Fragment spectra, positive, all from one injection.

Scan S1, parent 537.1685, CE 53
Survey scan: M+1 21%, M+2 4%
55.029 | 6 [C2H3N2+]
82.040 | 5 [C3H4N3+]
94.040 | 7 [C4H4N3+]
110.035 | 17 [C4H4N3O+]
119.035 | 11 [C5H3N4+]
137.046 | 100 [C5H5N4O+]
138.050 | 26
269.088 | 12 [C10H13N4O5+]
270.091 | 10
Call: Composition C20H25N8O10+; not identified further. Likely class: Purine nucleosides. RT 7.4 min.
Chance of each structure for C10H12N4O5 [2M+H]+: Inosine, O=c1nc[nH]c2c1ncn2C1OC(CO)C(O)C1O 0.30; other 0.70

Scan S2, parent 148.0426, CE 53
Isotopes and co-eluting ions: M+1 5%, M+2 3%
57.987 | 8
58.995 | 100 [C2H3S+ (C3H7NO2 lost)]
61.011 | 13 [C2H5S+ (C3H5NO2 lost)]
64.927 | 13
70.065 | 7 [C4H8N+ (CH2O2S lost)]
85.011 | 52 [C4H5S+ (CH5NO2 lost)]
86.990 | 16 [C3H3OS+ (C2H7NO lost)]
88.039 | 8 [C3H6NO2+ (C2H4S lost)]
88.076 | 9 [C4H10NO+ (COS lost)]
89.042 | 14 [C4H9S+ (CHNO2 lost)]
90.045 | 19
92.001 | 19
92.007 | 15
102.037 | 29 [C4H8NS+ (CH2O2 lost)]
105.000 | 17 [C3H5O2S+ (C2H5N lost)]
130.086 | 9
131.016 | 21 [C5H7O2S+ (NH3 lost)]
148.043 | 32 [C5H10NO2S+ (precursor)]
Call: Composition C5H10NO2S+; not identified further. Likely class: Carboxylic acids and derivatives. RT 7.4 min.

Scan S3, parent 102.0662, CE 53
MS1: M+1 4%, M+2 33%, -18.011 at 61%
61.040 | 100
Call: Composition C3H8N3O+; not identified further. RT 7.5 min.

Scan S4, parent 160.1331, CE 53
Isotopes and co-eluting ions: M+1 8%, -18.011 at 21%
55.055 | 54 [C4H7+]
58.065 | 9 [C3H8N+]
59.049 | 16 [C3H7O+]
60.081 | 48 [C3H10N+]
83.049 | 9 [C5H7O+ (C3H11NO lost)]
101.060 | 53 [C5H9O2+ (C3H9N lost)]
102.091 | 7 [C5H12NO+ (C3H6O lost)]
114.128 | 7 [C7H16N+ (CH2O2 lost)]
160.133 | 100 [C8H18NO2+ (precursor)]
Call: Composition C8H18NO2+; not identified further. RT 7.6 min.

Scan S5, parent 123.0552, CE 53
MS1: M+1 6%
53.039 | 6 [C4H5+ (C2H2N2O lost)]
78.034 | 3 [C5H4N+ (CH3NO lost)]
80.050 | 48 [C5H6N+ (HNCO lost)]
95.060 | 3
96.044 | 17 [C5H6NO+ (HCN lost)]
123.055 | 100 [C6H7N2O+ (precursor)]
Call: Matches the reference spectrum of Nicotinamide. Formula C6H6N2O, ion [M+H]+, structure NC(=O)c1cccnc1. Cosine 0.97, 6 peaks. RT 7.6 min.

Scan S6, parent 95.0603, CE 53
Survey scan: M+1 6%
54.034 | 100 [C3H4N+ (C2H3N lost)]
Call: Composition C5H7N2+; not identified further. Possibly formed in the source. RT 7.7 min.

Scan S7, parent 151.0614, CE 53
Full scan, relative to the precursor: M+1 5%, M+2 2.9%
51.008 | 1
54.034 | 1 [C3H4N+ (C3H3N3O lost)]
55.030 | 6 [C2H3N2+ (C4H4N2O lost)]
55.032 | 1
67.029 | 2 [C3H3N2+ (C3H4N2O lost)]
69.045 | 3 [C3H5N2+ (C3H2N2O lost)]
72.937 | 1
79.029 | 2 [C4H3N2+ (C2H4N2O lost)]
81.045 | 2 [C4H5N2+ (C2H2N2O lost)]
82.040 | 4 [C3H4N3+ (C3H3NO lost)]
83.024 | 1 [C3H3N2O+ (C3H4N2 lost)]
87.004 | 3
92.000 | 1
94.040 | 5 [C4H4N3+ (C2H3NO lost)]
96.010 | 1
96.056 | 1 [C4H6N3+ (C2HNO lost)]
106.040 | 3 [C5H4N3+ (CH3NO lost)]
108.056 | 3 [C5H6N3+ (HNCO lost)]
110.020 | 4
110.035 | 12 [C4H4N3O+ (C2H3N lost)]
113.964 | 2
124.050 | 3 [C5H6N3O+ (HCN lost)]
128.045 | 1
131.974 | 1
133.051 | 9 [C6H5N4+ (H2O lost)]
151.062 | 100 [C6H7N4O+ (precursor)]
Call: Composition C6H7N4O+; not identified further. Likely class: Imidazopyrimidines. RT 7.7 min.

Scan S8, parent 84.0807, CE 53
53.003 | 17
56.050 | 36 [C3H6N+ (C2H4 lost)]
60.085 | 9
84.081 | 100 [C5H10N+ (precursor)]
Call: Composition C5H10N+; not identified further. Possibly formed in the source. RT 7.7 min.

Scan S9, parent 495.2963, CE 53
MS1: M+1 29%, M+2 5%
55.055 | 8 [C4H7+]
56.050 | 10 [C3H6N+]
58.066 | 16 [C3H8N+]
70.065 | 10 [C4H8N+]
72.081 | 9 [C4H10N+]
84.081 | 100 [C5H10N+]
85.084 | 25
91.054 | 17 [C7H7+]
95.049 | 26 [C6H7O+]
98.096 | 13 [C6H12N+]
100.076 | 33 [C5H10NO+]
101.079 | 7
103.055 | 18 [C8H7+]
104.063 | 8
105.034 | 8 [C7H5O+]
107.049 | 22 [C7H7O+]
110.096 | 9 [C7H12N+]
112.112 | 51 [C7H14N+]
113.071 | 12 [C5H9N2O+]
113.116 | 13
131.049 | 9 [C9H7O+]
155.118 | 28 [C8H15N2O+]
156.122 | 8
214.094 | 8
225.091 | 32 [C15H13O2+]
226.094 | 32 [C10H14N2O4+•]
253.085 | 11 [C16H13O3+]
254.090 | 11
Call: Ion C28H39N4O4+, likely [M+H]+ of C28H38N4O4; structure open. RT 7.7 min.
Chance of each structure for C28H38N4O4 [M+H]+: O=C1CC2NCCCNCCCCN(CCCN1)C(=O)CCc1ccc(O)c(c1)Oc1ccc2cc1 (in silico) 0.12; other 0.88

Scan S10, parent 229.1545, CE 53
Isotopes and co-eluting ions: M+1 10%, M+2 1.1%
55.055 | 28 [C4H7+]
57.058 | 7
70.066 | 15 [C4H8N+]
71.069 | 6
72.081 | 100 [C4H10N+]
86.097 | 45 [C5H12N+]
92.004 | 12
132.102 | 5 [C6H14NO2+ (C5H7NO lost)]
Call: Composition C11H21N2O3+; not identified further. RT 7.8 min.

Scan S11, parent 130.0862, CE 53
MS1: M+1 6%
69.070 | 8 [C5H9+ (CH3NO2 lost)]
72.081 | 11 [C4H10N+ (C2H2O2 lost)]
86.096 | 100 [C5H12N+ (CO2 lost)]
87.044 | 8 [C4H7O2+ (C2H5N lost)]
92.000 | 11
92.006 | 12
102.092 | 7 [C5H12NO+ (CO lost)]
Call: Composition C6H12NO2+; not identified further. RT 7.8 min.

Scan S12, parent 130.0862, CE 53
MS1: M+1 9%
56.050 | 8 [C3H6N+ (C3H6O2 lost)]
57.070 | 23 [C4H9+ (C2H3NO2 lost)]
58.065 | 6 [C3H8N+ (C3H4O2 lost)]
60.056 | 15
68.050 | 12 [C4H6N+ (C2H6O2 lost)]
70.029 | 5 [C3H4NO+ (C3H8O lost)]
70.065 | 88 [C4H8N+ (C2H4O2 lost)]
71.013 | 71 [C3H3O2+ (C3H9N lost)]
71.061 | 18
74.097 | 23 [C4H12N+ (C2O2 lost)]
84.045 | 10 [C4H6NO+ (C2H6O lost)]
84.081 | 96 [C5H10N+ (CH2O2 lost)]
85.040 | 5
86.060 | 60 [C4H8NO+ (C2H4O lost)]
87.004 | 9
88.039 | 100 [C3H6NO2+ (C3H6 lost)]
112.076 | 18 [C6H10NO+ (H2O lost)]
112.112 | 14
113.964 | 8
130.087 | 67 [C6H12NO2+ (precursor)]
Call: Composition C6H12NO2+; not identified further. Likely class: Carboxylic acids and derivatives. RT 7.8 min.

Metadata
Mass spectrometer: Thermo Q Exactive Orbitrap
Run type: pooled QC
Sample metadata: material: Duodenum; sample source: Quality Control; chromatography: HILIC; Merck SeQuant ZIC-HILIC (150 x 2.1 mm, 5 µm); treatment group: Quality Control
Title: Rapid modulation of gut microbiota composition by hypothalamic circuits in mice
